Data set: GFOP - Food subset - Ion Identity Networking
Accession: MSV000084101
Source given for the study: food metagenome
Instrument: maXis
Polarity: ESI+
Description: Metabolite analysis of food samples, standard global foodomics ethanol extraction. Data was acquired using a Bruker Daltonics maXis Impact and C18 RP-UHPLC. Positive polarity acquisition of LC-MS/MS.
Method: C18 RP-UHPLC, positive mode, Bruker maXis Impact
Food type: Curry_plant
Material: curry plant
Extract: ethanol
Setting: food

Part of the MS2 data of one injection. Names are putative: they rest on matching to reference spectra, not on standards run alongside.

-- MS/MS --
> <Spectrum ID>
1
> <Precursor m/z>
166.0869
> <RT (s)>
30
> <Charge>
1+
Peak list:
• 120.0807 | 999 [C8H10N+ phenylalanine immonium]
• 103.0550 | 606 [C8H7+ (loss of CH5NO2)]
• 105.0448 | 140
• 93.0706 | 81 [C7H9+ (loss of C2H3NO2)]
• 121.0855 | 80
• 95.0506 | 76
• 91.0527 | 67
• 79.0535 | 46 [C6H7+ (loss of C3H5NO2)]
• 104.0603 | 45
• 119.0712 | 37
Interpretation: C9H11NO2, seen as [M+H]+. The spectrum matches Phenylalanine, NC(Cc1ccccc1)C(=O)O (MSI level 2). Compound class: Organic acids and derivatives > Carboxylic acids and derivatives.

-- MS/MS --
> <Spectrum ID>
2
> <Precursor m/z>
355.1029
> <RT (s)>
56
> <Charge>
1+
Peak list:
• 163.0394 | 999 [C9H7O3+]
• 135.0439 | 134 [C8H7O2+]
• 145.0297 | 127 [C9H5O2+]
• 164.0426 | 78
• 117.0347 | 39 [C8H5O+]
• 146.0367 | 18
• 294.8257 | 15
Interpretation: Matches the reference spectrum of Chlorogenic Acid. Formula C16H18O9, ion [M+H]+, structure c1(O)ccc(C=CC(=O)OC2CC(O)(C(=O)O)CC(O)C2O)cc1O. Alternative with the same formula: Cryptochlorogenic acid (O=C(C=Cc1ccc(O)c(O)c1)OC1C(O)CC(O)(C(=O)O)CC1O). (Organooxygen compounds)

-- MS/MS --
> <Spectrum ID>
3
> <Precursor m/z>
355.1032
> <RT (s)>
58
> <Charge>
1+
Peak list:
• 163.0394 | 999 [C9H7O3+]
• 135.0447 | 153 [C8H7O2+]
• 145.0298 | 135
• 164.0427 | 99
• 117.0356 | 54
• 89.0395 | 18 [C7H5+]
Interpretation: Neutral formula C16H18O9 ([M+H]+); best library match Chlorogenic Acid, SMILES Oc1ccc(C=CC(=O)OC2CC(O)(C(=O)O)CC(O)C2O)cc1O. Alternative with the same formula: Cryptochlorogenic acid (O=C(C=Cc1ccc(O)c(O)c1)OC1C(O)CC(O)(C(=O)O)CC1O). Belongs to Organic oxygen compounds / Organooxygen compounds.

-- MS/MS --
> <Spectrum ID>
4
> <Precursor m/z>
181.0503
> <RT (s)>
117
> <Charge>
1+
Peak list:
• 135.0438 | 999 [C8H7O2+ (loss of CH2O2)]
• 181.0511 | 592 [precursor]
• 123.0451 | 431 [C7H7O2+ (loss of C2H2O2)]
• 133.0288 | 378 [C8H5O2+ (loss of CH4O2)]
• 179.0350 | 214
• 125.0612 | 173
• 105.0361 | 152
• 97.9691 | 88
• 137.0569 | 82
• 124.0489 | 78
• 92.0255 | 67
• 131.9738 | 67
• 121.0417 | 63
• 136.0447 | 63
• 119.0491 | 60 [C8H7O+ (loss of CH2O3)]
• 151.0406 | 59
• 110.0353 | 57
• 153.0547 | 57 [C8H9O3+ (loss of CO)]
• 89.0415 | 55
• 150.0274 | 55
• 107.0505 | 55
• 95.0513 | 54
Interpretation: Ion C9H9O4+, likely [M+H]+ of C9H8O4; structure open.

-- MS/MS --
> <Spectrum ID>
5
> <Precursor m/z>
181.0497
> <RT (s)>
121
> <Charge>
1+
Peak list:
• 135.0449 | 999 [C8H7O2+ (loss of CH2O2)]
• 181.0509 | 390 [precursor]
• 107.0497 | 240 [C7H7O+ (loss of C2H2O3)]
• 125.0630 | 186
• 123.0439 | 141 [C7H7O2+ (loss of C2H2O2)]
• 110.0372 | 102 [C6H6O2+•]
• 117.0340 | 91 [C8H5O+ (loss of CH2O2 + H2O)]
• 113.9634 | 76
• 163.0428 | 71
• 136.0486 | 69
• 153.0541 | 66 [C8H9O3+ (loss of CO)]
• 109.0653 | 64 [C7H9O+ (loss of C2O3)]
• 89.0376 | 55
• 92.0250 | 55
• 105.0418 | 55
• 77.0395 | 52 [C6H5+]
• 97.9711 | 51
• 137.0544 | 49
• 95.0518 | 46
• 179.0338 | 46
• 124.0503 | 45
Interpretation: Ion C9H9O4+, likely [M+H]+ of C9H8O4; structure open.

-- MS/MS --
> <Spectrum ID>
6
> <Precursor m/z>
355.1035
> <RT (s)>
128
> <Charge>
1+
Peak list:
• 163.0393 | 999 [C9H7O3+]
• 135.0443 | 132 [C8H7O2+]
• 145.0291 | 119 [C9H5O2+]
• 164.0424 | 74
• 117.0334 | 38 [C8H5O+]
• 136.0470 | 16
• 181.0499 | 10
Interpretation: Neutral formula C16H18O9 ([M+H]+); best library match Chlorogenic Acid, SMILES O=C(C=Cc1ccc(O)c(O)c1)OC1CC(O)(C(=O)O)CC(O)C1O. Alternative with the same formula: Cryptochlorogenic acid (O=C(C=Cc1ccc(O)c(O)c1)OC1C(O)CC(O)(C(=O)O)CC1O). (Organic oxygen compounds / Organooxygen compounds)

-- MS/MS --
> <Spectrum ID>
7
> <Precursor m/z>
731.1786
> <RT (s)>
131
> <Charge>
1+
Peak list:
• 377.0850 | 999 [C16H18NaO9+]
• 378.0874 | 160
• 163.0397 | 149 [C9H7O3+]
• 374.0764 | 36
• 379.0915 | 29
• 585.1125 | 28
• 215.0534 | 21
• 429.0749 | 15
• 411.0622 | 14
• 551.1258 | 13
• 359.0763 | 13
• 164.0454 | 12
Interpretation: The ion is C32H36NaO18+. Likely class: Organooxygen compounds.

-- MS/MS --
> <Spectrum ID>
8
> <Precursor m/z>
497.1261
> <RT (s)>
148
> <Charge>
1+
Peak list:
• 497.1274 | 999 [precursor]
• 317.0853 | 520 [C11H18NaO9+]
• 203.0327 | 139 [C9H8NaO4+]
• 167.0705 | 114
• 318.0870 | 107
• 335.1014 | 64
• 163.0399 | 60 [C9H7O3+]
• 229.0707 | 52 [C10H13O6+]
Interpretation: Ion C20H26NaO13+, likely [M+Na]+ of C20H26O13; structure open.
Ranked candidates for C20H26O13 [M+Na]+: Caffeic acid [apiosyl-(1->6)-glucosyl] ester, O=C(C=Cc1ccc(O)c(O)c1)OC1OC(COC2OCC(O)(CO)C2O)C(O)C(O)C1O (0.09); O=C(C=Cc1ccc(O)c(O)c1)OC1OC(COC2OCC(O)C(O)C2O)C(O)C(O)C1O (in silico) (0.04); other (0.87)

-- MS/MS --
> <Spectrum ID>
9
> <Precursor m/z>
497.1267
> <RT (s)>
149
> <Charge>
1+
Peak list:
• 497.1272 | 999 [precursor]
• 317.0836 | 478 [C11H18NaO9+]
• 203.0322 | 186 [C9H8NaO4+]
• 318.0902 | 95
• 167.0698 | 51
• 365.0848 | 28 [C15H18NaO9+]
• 200.0376 | 26
• 335.0963 | 25
• 163.0417 | 22
• 204.0331 | 22
• 221.0404 | 19
• 266.0559 | 18
Interpretation: Ion C20H26NaO13+, likely [M+Na]+ of C20H26O13; structure open.
Ranked candidates for C20H26O13 [M+Na]+: Caffeic acid [apiosyl-(1->6)-glucosyl] ester, O=C(C=Cc1ccc(O)c(O)c1)OC1OC(COC2OCC(O)(CO)C2O)C(O)C(O)C1O (0.09); O=C(C=Cc1ccc(O)c(O)c1)OC1OC(COC2OCC(O)C(O)C2O)C(O)C(O)C1O (in silico) (0.04); other (0.87)

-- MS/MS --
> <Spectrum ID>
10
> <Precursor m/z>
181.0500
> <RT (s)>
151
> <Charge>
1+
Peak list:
• 135.0438 | 999 [C8H7O2+ (loss of CH2O2)]
• 181.0511 | 470 [precursor]
• 125.0598 | 325 [C7H9O2+ (loss of C2O2)]
• 136.0481 | 119
• 92.0277 | 96
• 110.0363 | 91
• 107.0508 | 88
• 137.0593 | 63 [C8H9O2+ (loss of CO2)]
• 113.9663 | 50
• 131.9740 | 47
• 120.0208 | 44
• 105.0415 | 39
• 121.0379 | 37
• 77.0412 | 36
Interpretation: Ion C9H9O4+, likely [M+H]+ of C9H8O4; structure open.

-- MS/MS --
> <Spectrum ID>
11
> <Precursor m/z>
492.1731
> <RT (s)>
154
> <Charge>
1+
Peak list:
• 181.0506 | 999 [C9H9O4+]
• 317.0864 | 465 [C13H17O9+]
• 203.0306 | 102
• 182.0560 | 98
• 219.0157 | 61
• 205.0477 | 51
• 177.0096 | 41
Interpretation: Ion C20H30NO13+, likely [M+NH4]+ of C20H26O13; structure open. Another ion of the same compound would help confirm this.

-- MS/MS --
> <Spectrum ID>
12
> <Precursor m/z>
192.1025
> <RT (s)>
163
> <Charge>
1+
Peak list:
• 192.1029 | 999 [precursor]
• 150.0915 | 524 [C9H12NO+ (loss of C2H2O)]
• 134.0607 | 292 [C8H8NO+ (loss of C3H6O)]
• 149.0828 | 212
• 108.0808 | 146 [C7H10N+ (loss of C4H4O2)]
• 135.0442 | 140 [C8H7O2+ (loss of C3H7N)]
• 107.0756 | 108
• 174.0920 | 71 [C11H12NO+ (loss of H2O)]
• 105.0707 | 47 [C8H9+ (loss of C3H5NO2)]
Interpretation: The ion is C11H14NO2+. Likely class: Pyridines and derivatives.

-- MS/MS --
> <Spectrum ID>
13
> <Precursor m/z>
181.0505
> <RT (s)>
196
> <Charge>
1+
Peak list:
• 135.0448 | 999 [C8H7O2+ (loss of CH2O2)]
• 181.0506 | 603 [precursor]
• 125.0598 | 193 [C7H9O2+ (loss of C2O2)]
• 107.0491 | 145 [C7H7O+ (loss of C2H2O3)]
• 110.0367 | 131 [C6H6O2+•]
• 105.0460 | 102
• 137.0595 | 68
• 92.0247 | 56
• 153.0550 | 55 [C8H9O3+ (loss of CO)]
• 163.0403 | 54 [C9H7O3+ (loss of H2O)]
• 151.0366 | 52
• 136.0463 | 48
• 113.9650 | 34
• 121.0399 | 33
• 77.0397 | 31 [C6H5+]
• 118.9434 | 26
• 95.0483 | 24
Interpretation: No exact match. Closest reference: Atranol, Cc1cc(O)c(C=O)c(O)c1 ([M+H]+ 153.0546), shifted by +27.9949 (+CO). Likely C9H8O4, observed as [M+H]+. The scaffold is a hypothesis.

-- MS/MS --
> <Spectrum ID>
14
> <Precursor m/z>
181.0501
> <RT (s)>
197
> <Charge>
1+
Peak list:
• 135.0446 | 999 [C8H7O2+ (loss of CH2O2)]
• 181.0511 | 450 [precursor]
• 125.0598 | 248 [C7H9O2+ (loss of C2O2)]
• 110.0366 | 104 [C6H6O2+•]
• 92.0255 | 101
• 107.0491 | 99 [C7H7O+ (loss of C2H2O3)]
• 136.0482 | 57
• 151.0402 | 56 [C8H7O3+ (loss of CH2O)]
• 105.0448 | 49
• 137.0596 | 45
• 153.0577 | 45
• 126.0667 | 41
• 163.0396 | 41 [C9H7O3+ (loss of H2O)]
• 120.0212 | 36
• 82.0412 | 35
• 179.0362 | 35
• 108.0525 | 28
• 77.0419 | 28
• 111.0399 | 27
• 138.0327 | 27
• 134.9562 | 27
Interpretation: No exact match. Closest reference: Atranol, Cc1cc(O)c(C=O)c(O)c1 ([M+H]+ 153.0546), shifted by +27.9949 (+CO). That gives C9H8O4 ([M+H]+). The formula is firmer than the structure.

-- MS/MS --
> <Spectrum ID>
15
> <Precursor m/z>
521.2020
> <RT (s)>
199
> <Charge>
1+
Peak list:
• 131.0498 | 999 [C9H7O+]
• 163.0754 | 303 [C10H11O2+]
• 161.0600 | 207 [C10H9O2+]
• 163.0393 | 137 [C9H7O3+]
• 103.0541 | 123 [C8H7+]
• 132.0526 | 106
• 133.0639 | 69
• 164.0436 | 63
• 137.0566 | 54
• 123.0801 | 30
• 105.0697 | 28
• 209.1539 | 26
• 164.0793 | 23
• 147.0491 | 20
• 162.0597 | 19
• 259.0758 | 18
• 187.0762 | 17
• 207.1373 | 17
• 229.1436 | 16
• 107.0512 | 15
• 211.1715 | 15
• 337.1074 | 15
Interpretation: The ion is C26H33O11+.

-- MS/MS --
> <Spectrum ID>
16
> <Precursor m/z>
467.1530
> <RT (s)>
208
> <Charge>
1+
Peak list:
• 467.1521 | 999 [precursor]
• 317.0852 | 155 [C11H18NaO9+]
• 335.1110 | 38 [C15H20NaO7+]
• 177.0546 | 37 [C10H9O3+]
• 318.0901 | 30
• 425.1459 | 17 [C20H25O10+ (loss of H3NaO)]
• 107.0889 | 12
• 336.1175 | 12
• 161.0585 | 11 [C8H10NaO2+]
• 173.0573 | 10 [C9H10NaO2+]
Interpretation: Ion C20H28NaO11+, likely [M+Na]+ of C20H28O11; structure open. Likely class: Organooxygen compounds.
Ranked candidates for C20H28O11 [M+Na]+: CC(=O)c1c(C)cccc1OC1OC(COC2OCC(O)C(O)C2O)C(O)C(O)C1O (0.13); other (0.87)

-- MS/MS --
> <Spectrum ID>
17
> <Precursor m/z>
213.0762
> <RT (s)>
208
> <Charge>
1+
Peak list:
• 167.0712 | 999
• 139.0757 | 500 [C8H11O2+ (loss of C2H2O3)]
• 153.0195 | 148 [C7H5O4+ (loss of C3H8O)]
• 111.0446 | 98 [C6H7O2+]
• 168.0775 | 84
• 113.0571 | 80
• 99.0095 | 44
Interpretation: Ion C10H13O5+, likely [M+H]+ of C10H12O5; structure open.

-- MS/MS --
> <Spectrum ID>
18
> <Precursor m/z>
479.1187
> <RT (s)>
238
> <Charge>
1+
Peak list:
• 317.0667 | 999 [C16H13O7+]
• 302.0441 | 227 [C15H10O7+•]
• 318.0710 | 189
• 303.0457 | 46
• 319.0698 | 39
• 163.0381 | 26
• 477.2315 | 12
• 477.1321 | 12
• 159.0915 | 10
Interpretation: The ion is C22H23O12+. Likely class: Flavonoids.
